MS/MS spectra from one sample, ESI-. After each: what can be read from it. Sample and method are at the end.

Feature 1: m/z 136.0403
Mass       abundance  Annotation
92.0507    100        C6H6N- loss of CO2
93.0345    5          C6H5O- loss of HNCO
93.0541    4
108.0456   17         C6H6NO- loss of CO
136.0404   24         precursor
Call: Likely formula C7H7NO2 ([M-H]-, ion C7H6NO2-). Observed at 1496 s. Collision energy 40.
Ranked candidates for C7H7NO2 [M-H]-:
  0.05 2-Aminobenzoic acid, Nc1ccccc1C(=O)O
  0.03 N-hydroxy-N-phenylformamide, O=CN(O)c1ccccc1
  0.03 4-aminobenzoic acid, Nc1ccc(C(=O)O)cc1
  0.89 none of these

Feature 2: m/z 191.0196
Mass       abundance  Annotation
57.0343    9          C3H5O- loss of C3H2O6
59.0136    20         C2H3O2- acetate or sugar cross-ring ion
73.0301    4
85.0298    30         C4H5O2- loss of C2H2O5
87.0090    48         C3H3O3- loss of C3H4O4
111.0088   100        C5H3O3- loss of CH4O4
129.0194   5          C5H5O4- loss of CH2O3
129.1049   5
130.0876   16
131.0716   9
131.0908   5
Call: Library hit: Citric acid; C6H8O7; [M-H]-; O=C(O)CC(O)(CC(=O)O)C(=O)O. Observed at 1488 s. Collision energy 40.

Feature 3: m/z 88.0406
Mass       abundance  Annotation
59.0137    4          C2H3O2- loss of CH3N
61.9824    4
71.0138    12         C3H3O2- loss of NH3
76.0823    3
88.0406    100        precursor
Call: Likely formula C3H7NO2 ([M-H]-, ion C3H6NO2-). Likely class: Carboxylic acids and derivatives. Observed at 1479 s. Collision energy 40.
Ranked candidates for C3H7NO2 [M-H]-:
  0.22 Alanine, CC(N)C(=O)O
  0.21 beta-Alanine, NCCC(=O)O
  0.03 Lactamide, CC(O)C(N)=O
  0.54 none of these

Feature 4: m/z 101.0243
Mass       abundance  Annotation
57.0345    100        C3H5O- loss of CO2
59.0137    88         C2H3O2- loss of C2H2O
73.0296    24         C3H5O2- loss of CO
85.0298    36
101.0248   21         precursor
Call: Likely formula C4H6O3 ([M-H]-, ion C4H5O3-). Observed at 1464 s. Collision energy 40.
Ranked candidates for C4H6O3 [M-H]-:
  0.26 2-methylprop-2-eneperoxoic acid, C=C(C)C(=O)OO
  0.06 but-2-eneperoxoic acid, CC=CC(=O)OO
  0.03 oxido(3-oxobutan-2-ylidene)oxidanium, CC(=O)C(C)=[O+][O-]
  0.65 none of these

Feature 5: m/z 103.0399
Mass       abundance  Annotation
53.0520    13
59.0137    100        C2H3O2- loss of C2H4O
61.9547    14
72.9203    16
Call: Ion formula C4H7O3-; adduct and structure open. Observed at 1491 s. Collision energy 40.

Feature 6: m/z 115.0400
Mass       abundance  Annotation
59.0136    90         C2H3O2- loss of C3H4O
71.0502    59         C4H7O- loss of CO2
74.0249    29
115.0402   100        precursor
Call: Ion formula C5H7O3-; adduct and structure open. Observed at 1468 s. Collision energy 40.

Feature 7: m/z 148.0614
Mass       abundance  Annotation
59.0137    16         C2H3O2- loss of C3H7NO2
59.0626    14
70.0299    62         C3H4NO- loss of C2H6O3
72.0455    19         C3H6NO- loss of C2H4O3
79.9634    17
86.0256    28         C3H4NO2- loss of C2H6O2
89.0247    61         C3H5O3- loss of C2H5NO
100.0397   21         C4H6NO2- loss of CH4O2
120.0667   100        C4H10NO3- loss of CO
130.0869   27
Call: Ion formula C5H10NO4-; adduct and structure open. Observed at 1498 s. Collision energy 40.

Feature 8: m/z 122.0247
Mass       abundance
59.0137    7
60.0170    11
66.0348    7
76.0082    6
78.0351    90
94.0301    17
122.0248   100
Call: No confident match or formula. Observed at 1488 s. Collision energy 40.

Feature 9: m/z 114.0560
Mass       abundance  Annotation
59.0136    10         C2H3O2- loss of C3H5N
71.0505    9          C4H7O- loss of HNCO
114.0559   100        precursor
Call: Likely formula C5H9NO2 ([M-H]-, ion C5H8NO2-). Observed at 1473 s. Collision energy 40.

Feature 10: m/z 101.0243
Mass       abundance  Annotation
57.0344    76         C3H5O- loss of CO2
59.0137    100        C2H3O2- loss of C2H2O
73.0296    43         C3H5O2- loss of CO
85.0298    43
Call: Likely formula C4H6O3 ([M-H]-, ion C4H5O3-). Observed at 1477 s. Collision energy 40.
Ranked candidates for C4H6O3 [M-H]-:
  0.26 2-methylprop-2-eneperoxoic acid, C=C(C)C(=O)OO
  0.06 but-2-eneperoxoic acid, CC=CC(=O)OO
  0.03 oxido(3-oxobutan-2-ylidene)oxidanium, CC(=O)C(C)=[O+][O-]
  0.65 none of these

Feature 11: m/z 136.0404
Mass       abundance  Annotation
71.0512    3
92.0508    100        C6H6N- loss of CO2
93.0349    6          C6H5O- loss of HNCO
108.0456   17         C6H6NO- loss of CO
116.9628   4
136.0408   23         precursor
Call: Likely formula C7H7NO2 ([M-H]-, ion C7H6NO2-). Observed at 1472 s. Collision energy 40.
Ranked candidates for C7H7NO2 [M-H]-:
  0.05 2-Aminobenzoic acid, Nc1ccccc1C(=O)O
  0.03 N-hydroxy-N-phenylformamide, O=CN(O)c1ccccc1
  0.03 4-aminobenzoic acid, Nc1ccc(C(=O)O)cc1
  0.89 none of these

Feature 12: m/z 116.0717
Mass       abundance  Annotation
59.0138    3          C2H3O2- loss of C3H7N
68.9749    2
74.0247    3          C2H4NO2- loss of C3H6
116.0717   100        precursor
Call: Ion formula C5H10NO2-; adduct and structure open. Observed at 1484 s. Collision energy 40.

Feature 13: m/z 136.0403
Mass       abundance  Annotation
92.0507    100        C6H6N- loss of CO2
93.0345    4
93.0460    3
108.0455   12         C6H6NO- loss of CO
136.0406   20         precursor
Call: Likely formula C7H7NO2 ([M-H]-, ion C7H6NO2-). Observed at 1484 s. Collision energy 40.
Ranked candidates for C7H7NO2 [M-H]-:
  0.05 2-Aminobenzoic acid, Nc1ccccc1C(=O)O
  0.03 N-hydroxy-N-phenylformamide, O=CN(O)c1ccccc1
  0.03 4-aminobenzoic acid, Nc1ccc(C(=O)O)cc1
  0.89 none of these

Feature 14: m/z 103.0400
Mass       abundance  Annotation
57.0343    100        C3H5O- loss of CH2O2
59.0137    94         C2H3O2- loss of C2H4O
64.9325    9
69.0059    8
73.0296    50         C3H5O2- loss of CH2O
74.0248    12
85.0297    44         C4H5O2- loss of H2O
101.0244   12
103.0400   95         precursor
Call: Ion formula C4H7O3-; adduct and structure open. Observed at 1489 s. Collision energy 40.

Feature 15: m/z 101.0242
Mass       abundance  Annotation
57.0345    21         C3H5O- loss of CO2
58.0298    15
59.0136    100        C2H3O2- loss of C2H2O
60.0170    90
73.0295    32         C3H5O2- loss of CO
73.0409    14
101.0244   44         precursor
Call: Likely formula C4H6O3 ([M-H]-, ion C4H5O3-). Observed at 1493 s. Collision energy 40.
Ranked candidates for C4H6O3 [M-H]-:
  0.06 2-Oxobutyric acid, CCC(=O)C(=O)O
  0.06 3-hydroxybut-2-enoic acid, CC(O)=CC(=O)O
  0.04 Methylmalonic acid semialdehyde, CC(C=O)C(=O)O
  0.84 none of these

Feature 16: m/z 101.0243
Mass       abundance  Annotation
58.0298    33
59.0137    100        C2H3O2- loss of C2H2O
60.0171    53
73.0295    87         C3H5O2- loss of CO
101.0243   73         precursor
Call: Ion formula C4H5O3-; adduct and structure open. Observed at 1479 s. Collision energy 40.

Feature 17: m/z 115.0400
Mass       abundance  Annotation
59.0136    55         C2H3O2- loss of C3H4O
71.0502    59         C4H7O- loss of CO2
115.0400   100        precursor
Call: Ion formula C5H7O3-; adduct and structure open. Observed at 1481 s. Collision energy 40.

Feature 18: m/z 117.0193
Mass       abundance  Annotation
59.0136    53         C2H3O2- loss of C2H2O2
71.0503    83
72.0091    26
73.0296    100        C3H5O2- loss of CO2
74.0248    21
75.0089    24         C2H3O3- loss of C2H2O
85.0705    11
113.0145   14
117.0195   23         precursor
Call: Ion formula C4H5O4-; adduct and structure open. Observed at 1468 s. Collision energy 40.

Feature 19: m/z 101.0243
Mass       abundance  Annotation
56.0255    29
57.0344    43         C3H5O- loss of CO2
58.0294    34
59.0135    35         C2H3O2- loss of C2H2O
73.0295    100        C3H5O2- loss of CO
93.0268    36
97.0928    29
101.0242   92         precursor
Call: Likely formula C4H6O3 ([M-H]-, ion C4H5O3-). Observed at 1466 s. Collision energy 40.
Ranked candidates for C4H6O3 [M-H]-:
  0.35 2-Oxobutyric acid, CCC(=O)C(=O)O
  0.06 Methylmalonic acid semialdehyde, CC(C=O)C(=O)O
  0.05 Methyl pyruvate, COC(=O)C(C)=O
  0.04 3-hydroxybut-2-enoic acid, CC(O)=CC(=O)O
  0.03 1-hydroxybutane-2,3-dione, CC(=O)C(=O)CO (in silico)
  0.47 none of these

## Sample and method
Species: Mus musculus
MS platform: Thermo Q Exactive Orbitrap
Sample metadata: material: T cells; extract: 80% methanol; chromatography: HILIC; XBridge Amide (100 x 4.6mm,3.5um)
